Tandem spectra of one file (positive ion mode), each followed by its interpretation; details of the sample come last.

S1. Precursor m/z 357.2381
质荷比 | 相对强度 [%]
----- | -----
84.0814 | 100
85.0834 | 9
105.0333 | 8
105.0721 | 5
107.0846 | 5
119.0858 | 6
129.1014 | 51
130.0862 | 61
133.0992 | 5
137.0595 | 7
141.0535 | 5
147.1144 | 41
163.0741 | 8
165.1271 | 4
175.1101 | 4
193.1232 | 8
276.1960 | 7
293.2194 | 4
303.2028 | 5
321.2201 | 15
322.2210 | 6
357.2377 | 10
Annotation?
Ion C18H33N2O5+, likely [M+H]+ of C18H32N2O5; structure open. Likely class: Carboxylic acids and derivatives. tR 240 s.
Assigned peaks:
  84.0814: C5H10N+
  105.0333: C7H5O+
  107.0846: C8H11+
  119.0858: C9H11+
  129.1014: C6H13N2O+
  130.0862: C6H12NO2+
  137.0595: C8H9O2+
  141.0535: C7H9O3+
  163.0741: C10H11O2+
  165.1271: C11H17O+
  276.1960: C17H26NO2+
  357.2377: precursor

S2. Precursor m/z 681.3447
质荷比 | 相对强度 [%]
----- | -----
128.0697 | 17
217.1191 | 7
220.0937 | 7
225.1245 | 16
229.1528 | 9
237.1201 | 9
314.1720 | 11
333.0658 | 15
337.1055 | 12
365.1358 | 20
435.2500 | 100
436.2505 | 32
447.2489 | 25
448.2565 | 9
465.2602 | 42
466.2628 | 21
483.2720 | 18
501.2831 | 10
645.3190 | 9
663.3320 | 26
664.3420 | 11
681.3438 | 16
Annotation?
Ion C38H43F2N8O2+; neutral C38H42F2N8O2, RDBE 21; structure open. tR 234 s.
Assigned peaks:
  128.0697: C6H10NO2+
  217.1191: C10H13N6+
  225.1245: C9H14FN6+
  337.1055: C19H11N7+•
  365.1358: C21H15N7+•
  465.2602: C30H35F2O2+
  466.2628: C31H33FN3+
  663.3320: C38H41F2N8O+
  664.3420: C38H42F2N8O+•
  681.3438: precursor

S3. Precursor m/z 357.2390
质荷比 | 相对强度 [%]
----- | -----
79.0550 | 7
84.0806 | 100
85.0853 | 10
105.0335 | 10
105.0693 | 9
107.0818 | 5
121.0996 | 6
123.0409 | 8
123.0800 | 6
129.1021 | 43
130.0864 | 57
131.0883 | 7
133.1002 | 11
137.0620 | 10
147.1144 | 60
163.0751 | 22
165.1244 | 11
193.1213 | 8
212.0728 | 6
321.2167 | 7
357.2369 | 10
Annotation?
Ion C18H33N2O5+, likely [M+H]+ of C18H32N2O5; structure open. Likely class: Carboxylic acids and derivatives. tR 235 s.
Assigned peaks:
  84.0806: C5H10N+
  105.0335: C7H5O+
  105.0693: C8H9+
  107.0818: C3H11N2O2+
  123.0800: C8H11O+
  129.1021: C6H13N2O+
  130.0864: C6H12NO2+
  133.1002: C10H13+
  163.0751: C10H11O2+
  193.1213: C12H17O2+
  321.2167: C18H29N2O3+
  357.2369: precursor

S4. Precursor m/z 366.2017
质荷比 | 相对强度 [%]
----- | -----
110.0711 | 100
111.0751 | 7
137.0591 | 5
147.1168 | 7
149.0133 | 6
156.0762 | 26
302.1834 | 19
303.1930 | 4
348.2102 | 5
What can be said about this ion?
Ion C18H28N3O5+, likely [M+H]+ of C18H27N3O5; structure open. Likely class: Carboxylic acids and derivatives. tR 238 s.
Assigned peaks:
  110.0711: C5H8N3+
  137.0591: C8H9O2+
  147.1168: C11H15+
  156.0762: C6H10N3O2+

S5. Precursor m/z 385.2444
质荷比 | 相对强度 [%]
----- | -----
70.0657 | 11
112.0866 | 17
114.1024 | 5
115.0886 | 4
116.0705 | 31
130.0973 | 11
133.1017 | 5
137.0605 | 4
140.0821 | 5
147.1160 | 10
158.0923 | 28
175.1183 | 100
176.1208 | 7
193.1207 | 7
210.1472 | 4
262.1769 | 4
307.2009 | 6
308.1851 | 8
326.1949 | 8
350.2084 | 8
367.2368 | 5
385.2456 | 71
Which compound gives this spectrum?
Ion C18H33N4O5+, likely [M+H]+ of C18H32N4O5; structure open. Likely class: Carboxylic acids and derivatives. tR 240 s.
Assigned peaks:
  70.0657: C4H8N+
  112.0866: C5H10N3+
  114.1024: C5H12N3+
  116.0705: C5H10NO2+
  130.0973: C5H12N3O+
  133.1017: C10H13+
  140.0821: C6H10N3O+
  147.1160: C11H15+
  158.0923: C6H12N3O2+
  175.1183: C6H15N4O2+
  307.2009: C17H27N2O3+
  308.1851: C17H26NO4+
  326.1949: C17H28NO5+
  385.2456: precursor

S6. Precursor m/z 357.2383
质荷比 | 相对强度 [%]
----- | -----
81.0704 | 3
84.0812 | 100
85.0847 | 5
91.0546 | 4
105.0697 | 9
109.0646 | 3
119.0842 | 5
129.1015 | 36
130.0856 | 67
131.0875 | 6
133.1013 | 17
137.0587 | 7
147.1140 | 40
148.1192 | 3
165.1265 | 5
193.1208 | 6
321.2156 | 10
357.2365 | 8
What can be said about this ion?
Ion C18H33N2O5+, likely [M+H]+ of C18H32N2O5; structure open. Likely class: Carboxylic acids and derivatives. tR 238 s.
Assigned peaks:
  84.0812: C5H10N+
  91.0546: C7H7+
  105.0697: C8H9+
  129.1015: C6H13N2O+
  130.0856: C6H12NO2+
  133.1013: C10H13+
  137.0587: C8H9O2+
  165.1265: C11H17O+
  193.1208: C12H17O2+
  321.2156: C18H29N2O3+
  357.2365: precursor

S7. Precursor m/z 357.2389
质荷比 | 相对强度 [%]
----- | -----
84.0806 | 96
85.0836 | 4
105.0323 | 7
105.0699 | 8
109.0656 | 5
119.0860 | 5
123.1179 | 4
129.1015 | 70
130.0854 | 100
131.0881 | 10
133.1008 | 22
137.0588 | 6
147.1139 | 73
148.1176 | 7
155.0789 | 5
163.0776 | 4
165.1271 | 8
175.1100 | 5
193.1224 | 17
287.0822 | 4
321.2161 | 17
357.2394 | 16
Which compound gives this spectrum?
Ion C18H33N2O5+, likely [M+H]+ of C18H32N2O5; structure open. Likely class: Carboxylic acids and derivatives. tR 237 s.
Assigned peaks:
  84.0806: C5H10N+
  105.0323: C7H5O+
  105.0699: C8H9+
  119.0860: C9H11+
  129.1015: C6H13N2O+
  130.0854: C6H12NO2+
  133.1008: C10H13+
  137.0588: C8H9O2+
  165.1271: C11H17O+
  193.1224: C12H17O2+
  321.2161: C18H29N2O3+
  357.2394: precursor

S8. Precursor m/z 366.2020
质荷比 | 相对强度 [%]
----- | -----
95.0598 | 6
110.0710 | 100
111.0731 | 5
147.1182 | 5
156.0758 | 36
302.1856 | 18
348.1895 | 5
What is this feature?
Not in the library, but it fragments like a known compound (CCCCCCCCCC(=O)N=C(Cc1c[nH]cn1)C(=O)O) offset by +58.0055 = +C2H2O2. Likely C18H27N3O5, observed as [M+H]+. The formula is firmer than the structure. tR 236 s.
Assigned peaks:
  95.0598: C5H7N2+
  110.0710: C5H8N3+
  156.0758: C6H10N3O2+
  348.1895: C18H26N3O4+

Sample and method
Organism: Homo sapiens
MS platform: maXis
Clinical group: preterm infant
Material: milk feed
Method: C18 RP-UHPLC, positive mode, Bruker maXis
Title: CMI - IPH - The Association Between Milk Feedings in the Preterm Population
